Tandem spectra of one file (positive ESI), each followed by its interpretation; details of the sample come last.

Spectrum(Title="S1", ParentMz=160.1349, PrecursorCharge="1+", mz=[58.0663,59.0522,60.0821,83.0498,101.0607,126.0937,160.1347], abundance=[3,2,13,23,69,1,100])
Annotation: The ion is C8H18NO2+. (p = 1.00). Retention time: 15 s.
Peaks:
- 160.1347 C8H18NO2+ (precursor)
- 101.0607 C5H9O2+
- 83.0498 C5H7O+
- 60.0821 C3H10N+

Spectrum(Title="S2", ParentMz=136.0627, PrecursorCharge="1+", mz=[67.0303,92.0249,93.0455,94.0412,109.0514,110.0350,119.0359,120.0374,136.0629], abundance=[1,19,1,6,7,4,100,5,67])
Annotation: [M+H]+, C5H5N5, Nc1ncnc2[nH]cnc12, Adenine [level 2] A positional isomer or stereoisomer could give the same spectrum. Compound class: Imidazopyrimidines. Retention time: 19 s.
Peaks:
- 136.0629 C5H6N5+ (precursor)
- 119.0359 C5H3N4+
- 109.0514 C4H5N4+
- 94.0412 C4H4N3+
- 92.0249 C4H2N3+
- 67.0303 C3H3N2+

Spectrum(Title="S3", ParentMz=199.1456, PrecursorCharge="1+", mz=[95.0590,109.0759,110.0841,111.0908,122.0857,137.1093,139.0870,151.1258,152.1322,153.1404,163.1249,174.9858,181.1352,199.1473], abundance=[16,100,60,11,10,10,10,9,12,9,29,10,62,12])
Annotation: Likely formula C10H18N2O2 ([M+H]+, ion C10H19N2O2+). Class: Azoles. (p = 0.95). Retention time: 29 s.
Peaks:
- 199.1473 C10H19N2O2+ (precursor)
- 181.1352 C10H17N2O+
- 163.1249 C10H15N2+
- 153.1404 C9H17N2+
- 151.1258 C9H15N2+
- 139.0870 C7H11N2O+
- 137.1093 C8H13N2+
- 111.0908 C6H11N2+
- 109.0759 C6H9N2+

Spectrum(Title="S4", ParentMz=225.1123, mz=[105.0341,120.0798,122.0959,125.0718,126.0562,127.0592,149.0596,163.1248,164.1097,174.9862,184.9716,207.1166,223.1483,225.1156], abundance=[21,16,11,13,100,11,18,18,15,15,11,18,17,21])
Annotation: Unassigned. Retention time: 44 s.

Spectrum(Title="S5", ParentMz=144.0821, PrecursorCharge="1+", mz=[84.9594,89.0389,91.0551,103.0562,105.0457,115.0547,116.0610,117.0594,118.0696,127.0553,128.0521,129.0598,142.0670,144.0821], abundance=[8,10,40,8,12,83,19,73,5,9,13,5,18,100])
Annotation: The ion is C10H10N+. Class: Indoles and derivatives. (p = 1.00). Retention time: 69 s.
Peaks:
- 144.0821 C10H10N+ (precursor)
- 128.0521 C9H6N+
- 127.0553 C10H7+
- 115.0547 C9H7+
- 103.0562 C8H7+
- 91.0551 C7H7+
- 89.0389 C7H5+

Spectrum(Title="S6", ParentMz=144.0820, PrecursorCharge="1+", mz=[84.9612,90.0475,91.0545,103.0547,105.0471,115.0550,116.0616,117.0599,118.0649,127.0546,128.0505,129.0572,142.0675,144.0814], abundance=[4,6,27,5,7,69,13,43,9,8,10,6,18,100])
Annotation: The ion is C10H10N+. Class: Indoles and derivatives. (p = 1.00). Retention time: 71 s.
Peaks:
- 144.0814 C10H10N+ (precursor)
- 128.0505 C9H6N+
- 127.0546 C10H7+
- 115.0550 C9H7+
- 103.0547 C8H7+
- 91.0545 C7H7+

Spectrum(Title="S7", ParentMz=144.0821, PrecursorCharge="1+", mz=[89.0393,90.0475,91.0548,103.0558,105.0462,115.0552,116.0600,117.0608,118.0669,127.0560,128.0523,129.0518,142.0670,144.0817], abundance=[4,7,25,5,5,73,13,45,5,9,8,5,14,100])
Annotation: The ion is C10H10N+. Class: Indoles and derivatives. (p = 1.00). Retention time: 76 s.
Peaks:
- 144.0817 C10H10N+ (precursor)
- 128.0523 C9H6N+
- 127.0560 C10H7+
- 115.0552 C9H7+
- 103.0558 C8H7+
- 91.0548 C7H7+
- 89.0393 C7H5+

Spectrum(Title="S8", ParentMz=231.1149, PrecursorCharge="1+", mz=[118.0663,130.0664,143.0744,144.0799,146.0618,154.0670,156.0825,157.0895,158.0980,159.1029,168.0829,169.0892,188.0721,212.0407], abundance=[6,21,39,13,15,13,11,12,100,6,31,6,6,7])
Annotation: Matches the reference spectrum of Tetrahydroharman-3-carboxylic acid. Formula C13H14N2O2, ion [M+H]+, structure CC1NC(C(=O)O)Cc2c1[nH]c1ccccc21. A positional isomer or stereoisomer could give the same spectrum. Class: Alkaloids and derivatives / Harmala alkaloids. Retention time: 122 s.
Peaks:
- 188.0721 C11H10NO2+
- 168.0829 C12H10N+
- 158.0980 C11H12N+
- 156.0825 C11H10N+
- 154.0670 C11H8N+
- 146.0618 C9H8NO+
- 130.0664 C9H8N+ indolylmethyl (quinolinium)
- 118.0663 C8H8N+

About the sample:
Source: Homo sapiens
MS platform: impact
This injection: extract: methanol-water (1:1); material: feces; clinical group: type 1 diabetes; method: C18 reverse phase, positive ESI, Bruker Maxis Impact
Title: SEED Grants - - Fecal
